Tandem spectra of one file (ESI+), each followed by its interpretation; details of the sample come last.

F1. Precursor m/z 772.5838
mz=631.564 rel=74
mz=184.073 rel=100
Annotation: Ion formula C43H83NO8P+; adduct and structure open. Likely class: Glycerophospholipids. Estimated probability 0.95. Observed at 447 s.
Assigned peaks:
  184.073 C5H15NO4P+
  631.564 C41H75O4+ (C2H8NO4P lost)

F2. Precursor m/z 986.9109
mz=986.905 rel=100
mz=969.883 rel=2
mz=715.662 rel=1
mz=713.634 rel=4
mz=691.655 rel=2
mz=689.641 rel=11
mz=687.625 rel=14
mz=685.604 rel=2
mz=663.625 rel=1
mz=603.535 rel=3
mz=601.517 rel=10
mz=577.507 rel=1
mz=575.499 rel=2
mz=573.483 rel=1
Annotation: The ion is best explained as C63H120NO6+. Observed at 682 s.
Assigned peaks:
  601.517 C39H69O4+
  603.535 C39H71O4+
  663.625 C43H83O4+
  685.604 C44H79NO4+•
  689.641 C45H85O4+
  713.634 C46H83NO4+•
  715.662 C47H87O4+
  969.883 C63H117O6+ (NH3 lost)
  986.905 C63H120NO6+ (precursor)

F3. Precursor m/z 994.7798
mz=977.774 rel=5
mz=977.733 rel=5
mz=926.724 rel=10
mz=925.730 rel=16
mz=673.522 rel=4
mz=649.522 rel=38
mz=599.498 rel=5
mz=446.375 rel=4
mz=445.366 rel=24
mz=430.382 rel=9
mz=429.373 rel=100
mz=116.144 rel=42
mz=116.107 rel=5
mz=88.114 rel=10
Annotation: Precursor ion composition C65H104NO6+; no structure assigned. Observed at 600 s.
Assigned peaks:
  116.107 C6H14NO+
  116.144 C7H18N+
  429.373 C29H49O2+
  445.366 C29H49O3+
  925.730 C61H97O6+ (C4H7N lost)
  926.724 C60H96NO6+ (C5H8 lost)

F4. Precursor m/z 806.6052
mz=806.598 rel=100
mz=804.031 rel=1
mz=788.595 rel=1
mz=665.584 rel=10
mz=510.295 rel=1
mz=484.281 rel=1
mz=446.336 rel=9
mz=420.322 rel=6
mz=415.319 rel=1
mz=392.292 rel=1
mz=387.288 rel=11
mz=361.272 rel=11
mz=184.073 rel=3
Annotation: Level 3: related to PE O-38:6, with +C4H8 (+56.0626 Da). (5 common, 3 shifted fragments) That gives C47H84NO7P ([M+H]+). Treat the relationship as a lead only. Observed at 467 s.
Assigned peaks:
  184.073 C5H15NO4P+
  361.272 C23H37O3+
  387.288 C25H39O3+
  420.322 C22H47NO4P+
  806.598 C47H85NO7P+ (precursor)

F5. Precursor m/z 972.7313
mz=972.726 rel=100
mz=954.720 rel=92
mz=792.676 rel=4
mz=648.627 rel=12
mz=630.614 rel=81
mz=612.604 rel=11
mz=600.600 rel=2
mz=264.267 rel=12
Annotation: Formula only (level 4): C54H101NO13, [M+H]+. Observed at 457 s.
Assigned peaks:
  264.267 C18H34N+
  648.627 C42H82NO3+
  954.720 C54H100NO12+ (H2O lost)
  972.726 C54H102NO13+ (precursor)

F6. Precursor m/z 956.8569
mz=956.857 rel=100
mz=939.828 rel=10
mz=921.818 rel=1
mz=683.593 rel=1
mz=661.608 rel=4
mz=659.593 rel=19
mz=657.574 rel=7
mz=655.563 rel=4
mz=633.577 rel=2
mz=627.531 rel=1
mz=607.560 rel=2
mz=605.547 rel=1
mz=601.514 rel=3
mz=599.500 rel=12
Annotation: Formula only (level 4): ion C61H114NO6+; adduct uncertain. Observed at 654 s.
Assigned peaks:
  605.547 C39H73O4+
  956.857 C61H114NO6+ (precursor)

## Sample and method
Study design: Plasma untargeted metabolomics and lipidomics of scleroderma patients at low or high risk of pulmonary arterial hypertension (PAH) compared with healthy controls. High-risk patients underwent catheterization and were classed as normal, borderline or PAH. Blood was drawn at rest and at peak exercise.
Run type: pooled QC
Method: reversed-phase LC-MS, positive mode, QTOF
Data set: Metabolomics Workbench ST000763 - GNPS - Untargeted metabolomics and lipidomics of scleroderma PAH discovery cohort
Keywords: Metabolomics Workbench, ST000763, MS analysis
